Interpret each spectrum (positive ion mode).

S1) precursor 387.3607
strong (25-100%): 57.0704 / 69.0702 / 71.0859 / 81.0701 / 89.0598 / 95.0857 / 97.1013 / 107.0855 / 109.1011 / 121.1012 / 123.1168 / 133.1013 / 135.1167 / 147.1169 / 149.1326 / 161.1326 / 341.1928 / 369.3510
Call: Ion C27H47O+, likely [M+H]+ of C27H46O; structure open. Retention 435 s.
Chance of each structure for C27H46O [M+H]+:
  Cholestan-3-One, CC(C)CCCC(C)C1CCC2C3CCC4CC(=O)CCC4(C)C3CCC12C: 0.15
  CC(C)CCCC(C)C1CCC2C3CCC4CC(O)CCC45CC35CCC12C: 0.05
  none of these: 0.80
Annotated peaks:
  m/z 57.0704 C4H9+
  m/z 69.0702 C5H9+
  m/z 71.0859 C5H11+
  m/z 81.0701 C6H9+
  m/z 95.0857 C7H11+
  m/z 97.1013 C7H13+
  m/z 107.0855 C8H11+
  m/z 109.1011 C8H13+
  m/z 123.1168 C9H15+
  m/z 133.1013 C10H13+
  m/z 147.1169 C11H15+
  m/z 149.1326 C11H17+
  m/z 161.1326 C12H17+
  m/z 369.3510 C27H45+ (H2O lost)

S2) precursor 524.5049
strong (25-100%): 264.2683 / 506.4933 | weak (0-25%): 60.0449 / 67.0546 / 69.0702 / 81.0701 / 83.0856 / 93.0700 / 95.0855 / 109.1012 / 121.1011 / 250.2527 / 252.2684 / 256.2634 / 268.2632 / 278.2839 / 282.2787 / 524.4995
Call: Head-group and chain ions give ceramide: Cer 18:1;O2/15:0, C33H65NO3, [M+H]+. Retention 427 s.
Annotated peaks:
  m/z 60.0449 C2H6NO+
  m/z 67.0546 C5H7+
  m/z 69.0702 C5H9+
  m/z 81.0701 C6H9+
  m/z 83.0856 C6H11+
  m/z 93.0700 C7H9+
  m/z 95.0855 C7H11+
  m/z 109.1012 C8H13+
  m/z 250.2527 C17H32N+
  m/z 252.2684 C17H34N+
  m/z 256.2634 C16H34NO+
  m/z 264.2683 C18H34N+
  m/z 268.2632 C17H34NO+
  m/z 278.2839 C19H36N+
  m/z 282.2787 C18H36NO+
  m/z 506.4933 C33H64NO2+ (H2O lost)
  m/z 524.4995 C33H66NO3+ precursor

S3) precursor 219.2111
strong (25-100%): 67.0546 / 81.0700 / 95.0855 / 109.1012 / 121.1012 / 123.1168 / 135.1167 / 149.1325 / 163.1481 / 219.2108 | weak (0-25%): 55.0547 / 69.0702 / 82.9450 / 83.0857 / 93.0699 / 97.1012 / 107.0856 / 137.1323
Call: The ion is C16H27+. Retention 461 s.
Annotated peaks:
  m/z 55.0547 C4H7+ (C12H20 lost)
  m/z 67.0546 C5H7+ (C11H20 lost)
  m/z 69.0702 C5H9+ (C11H18 lost)
  m/z 81.0700 C6H9+ (C10H18 lost)
  m/z 83.0857 C6H11+ (C10H16 lost)
  m/z 93.0699 C7H9+ (C9H18 lost)
  m/z 95.0855 C7H11+ (C9H16 lost)
  m/z 97.1012 C7H13+ (C9H14 lost)
  m/z 107.0856 C8H11+ (C8H16 lost)
  m/z 109.1012 C8H13+ (C8H14 lost)
  m/z 123.1168 C9H15+ (C7H12 lost)
  m/z 137.1323 C10H17+ (C6H10 lost)
  m/z 149.1325 C11H17+ (C5H10 lost)
  m/z 163.1481 C12H19+ (C4H8 lost)
  m/z 219.2108 C16H27+ precursor

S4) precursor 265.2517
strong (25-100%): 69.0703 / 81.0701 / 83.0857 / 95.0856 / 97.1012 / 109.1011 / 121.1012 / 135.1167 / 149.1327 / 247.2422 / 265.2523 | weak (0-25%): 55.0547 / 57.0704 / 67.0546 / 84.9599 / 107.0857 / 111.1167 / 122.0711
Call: The ion is C18H33O+. Retention 469 s.
Annotated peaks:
  m/z 55.0547 C4H7+
  m/z 57.0704 C4H9+
  m/z 67.0546 C5H7+ (C13H26O lost)
  m/z 69.0703 C5H9+ (C13H24O lost)
  m/z 81.0701 C6H9+ (C12H24O lost)
  m/z 83.0857 C6H11+ (C12H22O lost)
  m/z 95.0856 C7H11+ (C11H22O lost)
  m/z 97.1012 C7H13+ (C11H20O lost)
  m/z 107.0857 C8H11+ (C10H22O lost)
  m/z 109.1011 C8H13+ (C10H20O lost)
  m/z 111.1167 C8H15+ (C10H18O lost)
  m/z 149.1327 C11H17+ (C7H16O lost)
  m/z 247.2422 C18H31+ (H2O lost)
  m/z 265.2523 C18H33O+ precursor

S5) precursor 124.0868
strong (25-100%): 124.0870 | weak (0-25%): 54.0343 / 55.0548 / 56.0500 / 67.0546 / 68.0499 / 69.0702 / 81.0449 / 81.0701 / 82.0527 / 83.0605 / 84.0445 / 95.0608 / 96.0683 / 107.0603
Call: The ion is C6H10N3+. Retention 448 s.
Annotated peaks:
  m/z 54.0343 C3H4N+ (C3H6N2 lost)
  m/z 56.0500 C3H6N+ (C3H4N2 lost)
  m/z 67.0546 C5H7+ (CH3N3 lost)
  m/z 68.0499 C4H6N+ (C2H4N2 lost)
  m/z 69.0702 C5H9+ (CHN3 lost)
  m/z 81.0449 C4H5N2+ (C2H5N lost)
  m/z 83.0605 C4H7N2+ (C2H3N lost)
  m/z 95.0608 C5H7N2+ (CH3N lost)
  m/z 107.0603 C6H7N2+ (NH3 lost)
  m/z 124.0870 C6H10N3+ precursor

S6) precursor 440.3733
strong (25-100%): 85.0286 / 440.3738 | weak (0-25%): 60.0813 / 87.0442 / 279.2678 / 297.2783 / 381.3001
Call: Fragments are those of a acylcarnitine. Mass fits CAR 19:1, C26H49NO4, as [M+H]+. The chain is known only by its carbons and double bonds. Retention 447 s.
Annotated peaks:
  m/z 60.0813 C3H10N+
  m/z 85.0286 C4H5O2+
  m/z 87.0442 C4H7O2+
  m/z 279.2678 C19H35O+ (C7H15NO3 lost)
  m/z 297.2783 C19H37O2+ (C7H13NO2 lost)
  m/z 381.3001 C23H41O4+ (C3H9N lost)
  m/z 440.3738 C26H50NO4+ precursor

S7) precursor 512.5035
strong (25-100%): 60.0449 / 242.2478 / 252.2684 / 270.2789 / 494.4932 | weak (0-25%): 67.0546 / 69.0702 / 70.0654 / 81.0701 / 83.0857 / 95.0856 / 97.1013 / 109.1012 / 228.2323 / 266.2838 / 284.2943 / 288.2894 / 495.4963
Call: Ion C32H66NO3+, likely [M+H]+ of C32H65NO3; structure open. Retention 433 s.
Annotated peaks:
  m/z 60.0449 C2H6NO+
  m/z 67.0546 C5H7+
  m/z 69.0702 C5H9+
  m/z 70.0654 C4H8N+
  m/z 81.0701 C6H9+
  m/z 83.0857 C6H11+
  m/z 95.0856 C7H11+
  m/z 97.1013 C7H13+
  m/z 109.1012 C8H13+
  m/z 228.2323 C14H30NO+
  m/z 242.2478 C15H32NO+
  m/z 252.2684 C17H34N+
  m/z 266.2838 C18H36N+
  m/z 270.2789 C17H36NO+
  m/z 284.2943 C18H38NO+
  m/z 288.2894 C17H38NO2+
  m/z 494.4932 C32H64NO2+ (H2O lost)

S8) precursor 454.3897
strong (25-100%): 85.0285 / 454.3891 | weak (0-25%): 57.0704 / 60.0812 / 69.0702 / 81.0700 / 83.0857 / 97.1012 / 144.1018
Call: CAR 20:1, C27H51NO4, [M+H]+; acylcarnitine by its class-specific fragments. The chain is known only by its carbons and double bonds. Retention 448 s.
Annotated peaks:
  m/z 57.0704 C4H9+
  m/z 60.0812 C3H10N+
  m/z 69.0702 C5H9+
  m/z 83.0857 C6H11+
  m/z 85.0285 C4H5O2+
  m/z 454.3891 C27H52NO4+ precursor

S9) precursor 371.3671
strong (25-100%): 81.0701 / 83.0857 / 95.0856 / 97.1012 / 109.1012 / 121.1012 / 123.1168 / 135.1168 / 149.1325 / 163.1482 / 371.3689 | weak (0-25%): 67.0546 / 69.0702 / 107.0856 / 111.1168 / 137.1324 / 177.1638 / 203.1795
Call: The ion is C27H47+. Retention 466 s.
Annotated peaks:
  m/z 67.0546 C5H7+
  m/z 69.0702 C5H9+
  m/z 81.0701 C6H9+
  m/z 83.0857 C6H11+
  m/z 95.0856 C7H11+
  m/z 97.1012 C7H13+
  m/z 107.0856 C8H11+
  m/z 109.1012 C8H13+
  m/z 111.1168 C8H15+
  m/z 123.1168 C9H15+
  m/z 137.1324 C10H17+
  m/z 149.1325 C11H17+
  m/z 163.1482 C12H19+
  m/z 177.1638 C13H21+ (C14H26 lost)
  m/z 203.1795 C15H23+ (C12H24 lost)
  m/z 371.3689 C27H47+ precursor

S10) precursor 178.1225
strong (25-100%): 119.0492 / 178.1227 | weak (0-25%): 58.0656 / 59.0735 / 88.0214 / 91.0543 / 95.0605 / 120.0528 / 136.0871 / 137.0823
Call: The ion is C11H16NO+. Retention 453 s.
Chance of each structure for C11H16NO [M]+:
  trimethyl(phenacyl)azanium, C[N+](C)(C)CC(=O)c1ccccc1: 0.45
  (4-formylphenyl)methyl-trimethylazanium, C[N+](C)(C)Cc1ccc(C=O)cc1: 0.07
  trimethyl-(2-oxo-1-phenylethyl)azanium, C[N+](C)(C)C(C=O)c1ccccc1: 0.04
  none of these: 0.44
Annotated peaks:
  m/z 58.0656 C3H8N+ (C8H8O lost)
  m/z 91.0543 C7H7+ (C4H9NO lost)
  m/z 119.0492 C8H7O+ (C3H9N lost)
  m/z 178.1227 C11H16NO+ precursor

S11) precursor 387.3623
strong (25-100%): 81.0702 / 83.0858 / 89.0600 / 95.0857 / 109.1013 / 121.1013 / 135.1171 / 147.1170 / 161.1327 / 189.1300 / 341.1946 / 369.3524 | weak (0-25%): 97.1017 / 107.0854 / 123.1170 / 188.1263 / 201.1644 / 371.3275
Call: Ion C27H47O+, likely [M+H]+ of C27H46O; structure open. Retention 455 s.
Chance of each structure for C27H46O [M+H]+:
  Cholestan-3-One, CC(C)CCCC(C)C1CCC2C3CCC4CC(=O)CCC4(C)C3CCC12C: 0.14
  CC(C)CCCC(C)C1CCC2C3CCC4CC(O)CCC45CC35CCC12C: 0.05
  none of these: 0.81
Annotated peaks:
  m/z 81.0702 C6H9+
  m/z 83.0858 C6H11+
  m/z 95.0857 C7H11+
  m/z 97.1017 C7H13+
  m/z 107.0854 C8H11+
  m/z 109.1013 C8H13+
  m/z 123.1170 C9H15+
  m/z 147.1170 C11H15+
  m/z 161.1327 C12H17+
  m/z 201.1644 C15H21+ (C12H26O lost)
  m/z 369.3524 C27H45+ (H2O lost)

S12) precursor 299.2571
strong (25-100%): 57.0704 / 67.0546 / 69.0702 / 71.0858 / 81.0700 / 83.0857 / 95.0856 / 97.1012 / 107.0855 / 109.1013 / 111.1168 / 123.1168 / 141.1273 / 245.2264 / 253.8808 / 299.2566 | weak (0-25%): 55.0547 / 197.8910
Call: The ion is C18H35O3+. Retention 464 s.
Annotated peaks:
  m/z 55.0547 C4H7+
  m/z 57.0704 C4H9+
  m/z 67.0546 C5H7+
  m/z 69.0702 C5H9+
  m/z 71.0858 C5H11+
  m/z 81.0700 C6H9+
  m/z 83.0857 C6H11+
  m/z 95.0856 C7H11+
  m/z 97.1012 C7H13+
  m/z 107.0855 C8H11+ (C10H24O3 lost)
  m/z 109.1013 C8H13+ (C10H22O3 lost)
  m/z 111.1168 C8H15+ (C10H20O3 lost)
  m/z 123.1168 C9H15+ (C9H20O3 lost)
  m/z 141.1273 C9H17O+ (C9H18O2 lost)
  m/z 245.2264 C18H29+ (3 H2O lost)
  m/z 299.2566 C18H35O3+ precursor

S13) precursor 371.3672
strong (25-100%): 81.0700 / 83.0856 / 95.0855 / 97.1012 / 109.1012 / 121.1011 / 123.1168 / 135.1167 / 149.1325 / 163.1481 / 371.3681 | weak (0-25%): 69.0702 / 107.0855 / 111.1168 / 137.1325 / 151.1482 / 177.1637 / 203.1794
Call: The ion is C27H47+. Likely class: Steroids and steroid derivatives. Retention 440 s.
Annotated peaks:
  m/z 69.0702 C5H9+
  m/z 81.0700 C6H9+
  m/z 83.0856 C6H11+
  m/z 95.0855 C7H11+
  m/z 97.1012 C7H13+
  m/z 107.0855 C8H11+
  m/z 109.1012 C8H13+
  m/z 111.1168 C8H15+
  m/z 123.1168 C9H15+
  m/z 137.1325 C10H17+
  m/z 149.1325 C11H17+
  m/z 151.1482 C11H19+
  m/z 163.1481 C12H19+
  m/z 177.1637 C13H21+ (C14H26 lost)
  m/z 203.1794 C15H23+ (C12H24 lost)
  m/z 371.3681 C27H47+ precursor

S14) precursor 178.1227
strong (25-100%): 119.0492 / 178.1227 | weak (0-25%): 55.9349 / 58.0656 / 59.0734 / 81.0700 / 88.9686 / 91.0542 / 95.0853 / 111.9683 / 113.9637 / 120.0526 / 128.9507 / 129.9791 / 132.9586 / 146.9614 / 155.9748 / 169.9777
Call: The ion is C11H16NO+. Retention 466 s.
Chance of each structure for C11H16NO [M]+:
  (2-formylphenyl)methyl-trimethylazanium, C[N+](C)(C)Cc1ccccc1C=O: 0.28
  trimethyl(phenacyl)azanium, C[N+](C)(C)CC(=O)c1ccccc1: 0.17
  (3-formylphenyl)methyl-trimethylazanium, C[N+](C)(C)Cc1cccc(C=O)c1: 0.11
  (4-formylphenyl)methyl-trimethylazanium, C[N+](C)(C)Cc1ccc(C=O)cc1: 0.07
  none of these: 0.37
Annotated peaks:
  m/z 58.0656 C3H8N+ (C8H8O lost)
  m/z 91.0542 C7H7+ (C4H9NO lost)
  m/z 119.0492 C8H7O+ (C3H9N lost)
  m/z 178.1227 C11H16NO+ precursor

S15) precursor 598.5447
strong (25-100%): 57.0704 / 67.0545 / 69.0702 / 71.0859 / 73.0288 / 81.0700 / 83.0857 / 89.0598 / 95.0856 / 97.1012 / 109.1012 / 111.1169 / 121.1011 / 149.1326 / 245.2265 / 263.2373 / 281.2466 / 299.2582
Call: The ion is C36H72NO5+. Retention 438 s.
Annotated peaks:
  m/z 57.0704 C4H9+
  m/z 67.0545 C5H7+
  m/z 69.0702 C5H9+
  m/z 71.0859 C5H11+
  m/z 73.0288 C3H5O2+
  m/z 81.0700 C6H9+
  m/z 83.0857 C6H11+
  m/z 95.0856 C7H11+
  m/z 97.1012 C7H13+
  m/z 109.1012 C8H13+
  m/z 111.1169 C8H15+
  m/z 149.1326 C11H17+
  m/z 245.2265 C18H29+
  m/z 263.2373 C18H31O+
  m/z 281.2466 C18H33O2+
  m/z 299.2582 C18H35O3+

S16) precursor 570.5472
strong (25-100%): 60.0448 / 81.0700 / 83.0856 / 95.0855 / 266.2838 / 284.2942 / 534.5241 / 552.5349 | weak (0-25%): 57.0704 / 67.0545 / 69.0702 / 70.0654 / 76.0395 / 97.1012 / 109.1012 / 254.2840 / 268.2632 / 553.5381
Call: Ion C35H72NO4+, likely [M+H]+ of C35H71NO4; structure open. Retention 446 s.
Annotated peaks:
  m/z 57.0704 C4H9+
  m/z 60.0448 C2H6NO+
  m/z 67.0545 C5H7+
  m/z 69.0702 C5H9+
  m/z 70.0654 C4H8N+
  m/z 76.0395 C2H6NO2+
  m/z 81.0700 C6H9+
  m/z 83.0856 C6H11+
  m/z 95.0855 C7H11+
  m/z 97.1012 C7H13+
  m/z 109.1012 C8H13+
  m/z 254.2840 C17H36N+
  m/z 266.2838 C18H36N+
  m/z 268.2632 C17H34NO+
  m/z 284.2942 C18H38NO+
  m/z 534.5241 C35H68NO2+ (2 H2O lost)
  m/z 552.5349 C35H70NO3+ (H2O lost)

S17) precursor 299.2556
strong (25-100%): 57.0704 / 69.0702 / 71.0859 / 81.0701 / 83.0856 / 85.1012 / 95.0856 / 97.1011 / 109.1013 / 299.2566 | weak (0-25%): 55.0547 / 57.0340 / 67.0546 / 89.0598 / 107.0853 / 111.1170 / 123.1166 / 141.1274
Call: Level 4: C18H35O3+. Co-elutes with S15, which gives this ion as a fragment: possibly formed in the source. Retention 439 s.
Annotated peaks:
  m/z 55.0547 C4H7+
  m/z 57.0340 C3H5O+
  m/z 57.0704 C4H9+
  m/z 67.0546 C5H7+
  m/z 69.0702 C5H9+
  m/z 71.0859 C5H11+
  m/z 81.0701 C6H9+
  m/z 83.0856 C6H11+
  m/z 85.1012 C6H13+
  m/z 95.0856 C7H11+
  m/z 97.1011 C7H13+
  m/z 107.0853 C8H11+ (C10H24O3 lost)
  m/z 109.1013 C8H13+ (C10H22O3 lost)
  m/z 111.1170 C8H15+ (C10H20O3 lost)
  m/z 123.1166 C9H15+ (C9H20O3 lost)
  m/z 141.1274 C9H17O+ (C9H18O2 lost)
  m/z 299.2566 C18H35O3+ precursor

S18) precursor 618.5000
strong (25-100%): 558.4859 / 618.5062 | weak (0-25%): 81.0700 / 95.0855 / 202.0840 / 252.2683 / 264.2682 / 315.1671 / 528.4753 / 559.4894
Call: No confident match or formula. Retention 460 s.

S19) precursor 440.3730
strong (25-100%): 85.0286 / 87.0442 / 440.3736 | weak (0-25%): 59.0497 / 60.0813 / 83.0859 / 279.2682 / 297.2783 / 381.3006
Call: acylcarnitine; CAR 19:1; C26H49NO4; [M+H]+. Retention 457 s.
Annotated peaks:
  m/z 59.0497 C3H7O+
  m/z 60.0813 C3H10N+
  m/z 85.0286 C4H5O2+
  m/z 87.0442 C4H7O2+
  m/z 279.2682 C19H35O+ (C7H15NO3 lost)
  m/z 297.2783 C19H37O2+ (C7H13NO2 lost)
  m/z 381.3006 C23H41O4+ (C3H9N lost)
  m/z 440.3736 C26H50NO4+ precursor

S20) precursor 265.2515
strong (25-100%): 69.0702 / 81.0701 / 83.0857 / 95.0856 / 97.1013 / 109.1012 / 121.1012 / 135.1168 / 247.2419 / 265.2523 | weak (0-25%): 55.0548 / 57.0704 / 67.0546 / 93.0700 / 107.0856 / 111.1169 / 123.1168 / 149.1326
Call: The ion is C18H33O+. Likely class: Fatty Acyls. May be an in-source fragment. Retention 428 s.
Annotated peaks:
  m/z 55.0548 C4H7+
  m/z 57.0704 C4H9+
  m/z 67.0546 C5H7+ (C13H26O lost)
  m/z 69.0702 C5H9+ (C13H24O lost)
  m/z 81.0701 C6H9+ (C12H24O lost)
  m/z 83.0857 C6H11+ (C12H22O lost)
  m/z 93.0700 C7H9+ (C11H24O lost)
  m/z 95.0856 C7H11+ (C11H22O lost)
  m/z 97.1013 C7H13+ (C11H20O lost)
  m/z 107.0856 C8H11+ (C10H22O lost)
  m/z 109.1012 C8H13+ (C10H20O lost)
  m/z 111.1169 C8H15+ (C10H18O lost)
  m/z 123.1168 C9H15+ (C9H18O lost)
  m/z 149.1326 C11H17+ (C7H16O lost)
  m/z 247.2419 C18H31+ (H2O lost)
  m/z 265.2523 C18H33O+ precursor

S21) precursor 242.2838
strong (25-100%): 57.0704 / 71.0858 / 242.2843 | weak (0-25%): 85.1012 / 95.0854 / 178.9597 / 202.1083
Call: The ion is C16H36N+. Likely class: Organonitrogen compounds. Retention 431 s.
Annotated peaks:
  m/z 57.0704 C4H9+ (C12H27N lost)
  m/z 71.0858 C5H11+ (C11H25N lost)
  m/z 85.1012 C6H13+ (C10H23N lost)
  m/z 242.2843 C16H36N+ precursor

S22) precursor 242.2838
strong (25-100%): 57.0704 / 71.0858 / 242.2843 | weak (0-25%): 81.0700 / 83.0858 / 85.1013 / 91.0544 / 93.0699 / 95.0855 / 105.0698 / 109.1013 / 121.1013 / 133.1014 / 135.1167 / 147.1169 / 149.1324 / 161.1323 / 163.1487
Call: The ion is C16H36N+. Retention 444 s.
Annotated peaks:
  m/z 57.0704 C4H9+ (C12H27N lost)
  m/z 71.0858 C5H11+ (C11H25N lost)
  m/z 83.0858 C6H11+ (C10H25N lost)
  m/z 85.1013 C6H13+ (C10H23N lost)
  m/z 242.2843 C16H36N+ precursor

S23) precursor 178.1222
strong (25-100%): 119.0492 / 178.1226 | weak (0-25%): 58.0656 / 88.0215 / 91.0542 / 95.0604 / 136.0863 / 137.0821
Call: The ion is C11H16NO+. Retention 434 s.
Chance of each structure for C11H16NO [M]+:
  (3-formylphenyl)methyl-trimethylazanium, C[N+](C)(C)Cc1cccc(C=O)c1: 0.18
  (2-formylphenyl)methyl-trimethylazanium, C[N+](C)(C)Cc1ccccc1C=O: 0.18
  trimethyl(phenacyl)azanium, C[N+](C)(C)CC(=O)c1ccccc1: 0.16
  (4-formylphenyl)methyl-trimethylazanium, C[N+](C)(C)Cc1ccc(C=O)cc1: 0.04
  none of these: 0.44
Annotated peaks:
  m/z 58.0656 C3H8N+ (C8H8O lost)
  m/z 91.0542 C7H7+ (C4H9NO lost)
  m/z 119.0492 C8H7O+ (C3H9N lost)
  m/z 178.1226 C11H16NO+ precursor

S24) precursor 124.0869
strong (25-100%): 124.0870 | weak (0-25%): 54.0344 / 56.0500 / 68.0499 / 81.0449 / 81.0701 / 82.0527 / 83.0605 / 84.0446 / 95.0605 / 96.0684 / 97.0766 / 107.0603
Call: The ion is C6H10N3+. Retention 432 s.
Annotated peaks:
  m/z 54.0344 C3H4N+ (C3H6N2 lost)
  m/z 56.0500 C3H6N+ (C3H4N2 lost)
  m/z 68.0499 C4H6N+ (C2H4N2 lost)
  m/z 81.0449 C4H5N2+ (C2H5N lost)
  m/z 83.0605 C4H7N2+ (C2H3N lost)
  m/z 95.0605 C5H7N2+ (CH3N lost)
  m/z 97.0766 C5H9N2+ (HCN lost)
  m/z 107.0603 C6H7N2+ (NH3 lost)
  m/z 124.0870 C6H10N3+ precursor

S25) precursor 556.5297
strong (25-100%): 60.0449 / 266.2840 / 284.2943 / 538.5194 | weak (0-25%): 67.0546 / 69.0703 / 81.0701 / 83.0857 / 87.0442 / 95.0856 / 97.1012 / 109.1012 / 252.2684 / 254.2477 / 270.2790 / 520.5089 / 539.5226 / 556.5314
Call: Ion C34H70NO4+, likely [M+H]+ of C34H69NO4; structure open. Retention 434 s.
Annotated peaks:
  m/z 60.0449 C2H6NO+
  m/z 67.0546 C5H7+
  m/z 69.0703 C5H9+
  m/z 81.0701 C6H9+
  m/z 83.0857 C6H11+
  m/z 87.0442 C4H7O2+
  m/z 95.0856 C7H11+
  m/z 97.1012 C7H13+
  m/z 109.1012 C8H13+
  m/z 252.2684 C17H34N+
  m/z 254.2477 C16H32NO+
  m/z 266.2840 C18H36N+
  m/z 270.2790 C17H36NO+
  m/z 284.2943 C18H38NO+
  m/z 520.5089 C34H66NO2+ (2 H2O lost)
  m/z 538.5194 C34H68NO3+ (H2O lost)
  m/z 556.5314 C34H70NO4+ precursor

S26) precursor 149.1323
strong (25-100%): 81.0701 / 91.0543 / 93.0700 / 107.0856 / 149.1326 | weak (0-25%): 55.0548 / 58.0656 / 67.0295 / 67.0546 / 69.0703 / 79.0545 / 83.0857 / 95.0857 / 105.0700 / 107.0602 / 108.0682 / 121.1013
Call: The ion is C11H17+. Retention 445 s.
Annotated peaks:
  m/z 55.0548 C4H7+ (C7H10 lost)
  m/z 67.0546 C5H7+ (C6H10 lost)
  m/z 69.0703 C5H9+ (C6H8 lost)
  m/z 79.0545 C6H7+ (C5H10 lost)
  m/z 81.0701 C6H9+ (C5H8 lost)
  m/z 83.0857 C6H11+ (C5H6 lost)
  m/z 91.0543 C7H7+ (C4H10 lost)
  m/z 93.0700 C7H9+ (C4H8 lost)
  m/z 95.0857 C7H11+ (C4H6 lost)
  m/z 105.0700 C8H9+ (C3H8 lost)
  m/z 107.0856 C8H11+ (C3H6 lost)
  m/z 149.1326 C11H17+ precursor

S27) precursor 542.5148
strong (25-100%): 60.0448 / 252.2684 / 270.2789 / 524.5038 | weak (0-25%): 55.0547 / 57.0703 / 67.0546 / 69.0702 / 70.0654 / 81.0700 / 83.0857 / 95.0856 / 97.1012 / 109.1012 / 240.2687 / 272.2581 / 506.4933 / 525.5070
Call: Ion C33H68NO4+, likely [M+H]+ of C33H67NO4; structure open. Likely class: Sphingolipids. Retention 429 s.
Annotated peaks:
  m/z 55.0547 C4H7+
  m/z 57.0703 C4H9+
  m/z 60.0448 C2H6NO+
  m/z 67.0546 C5H7+
  m/z 69.0702 C5H9+
  m/z 70.0654 C4H8N+
  m/z 81.0700 C6H9+
  m/z 83.0857 C6H11+
  m/z 95.0856 C7H11+
  m/z 97.1012 C7H13+
  m/z 109.1012 C8H13+
  m/z 240.2687 C16H34N+
  m/z 252.2684 C17H34N+
  m/z 270.2789 C17H36NO+
  m/z 272.2581 C16H34NO2+
  m/z 506.4933 C33H64NO2+ (2 H2O lost)
  m/z 524.5038 C33H66NO3+ (H2O lost)

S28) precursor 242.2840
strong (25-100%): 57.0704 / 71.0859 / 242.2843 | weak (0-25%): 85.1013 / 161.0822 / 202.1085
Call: The ion is C16H36N+. Retention 454 s.
Annotated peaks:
  m/z 57.0704 C4H9+ (C12H27N lost)
  m/z 71.0859 C5H11+ (C11H25N lost)
  m/z 85.1013 C6H13+ (C10H23N lost)
  m/z 242.2843 C16H36N+ precursor

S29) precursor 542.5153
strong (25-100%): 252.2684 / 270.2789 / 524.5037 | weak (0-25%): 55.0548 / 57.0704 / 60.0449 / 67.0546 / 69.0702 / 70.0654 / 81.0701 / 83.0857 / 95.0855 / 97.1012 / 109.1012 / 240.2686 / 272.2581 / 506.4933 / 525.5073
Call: Ion C33H68NO4+, likely [M+H]+ of C33H67NO4; structure open. Retention 440 s.
Annotated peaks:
  m/z 60.0449 C2H6NO+
  m/z 67.0546 C5H7+
  m/z 69.0702 C5H9+
  m/z 70.0654 C4H8N+
  m/z 81.0701 C6H9+
  m/z 83.0857 C6H11+
  m/z 95.0855 C7H11+
  m/z 97.1012 C7H13+
  m/z 109.1012 C8H13+
  m/z 240.2686 C16H34N+
  m/z 252.2684 C17H34N+
  m/z 270.2789 C17H36NO+
  m/z 272.2581 C16H34NO2+
  m/z 506.4933 C33H64NO2+ (2 H2O lost)
  m/z 524.5037 C33H66NO3+ (H2O lost)

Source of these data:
Organism or sample type: Homo sapiens
Instrument: Q Exactive
Study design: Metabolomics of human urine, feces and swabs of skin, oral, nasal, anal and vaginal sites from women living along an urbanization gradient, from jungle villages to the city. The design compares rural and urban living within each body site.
Sample: clinical group: healthy; method: C18 positive ESI, Q Exactive; material: feces; extract: ethanol-water (9:1)
Dataset: Amerindians UrbanizationGradient
Repository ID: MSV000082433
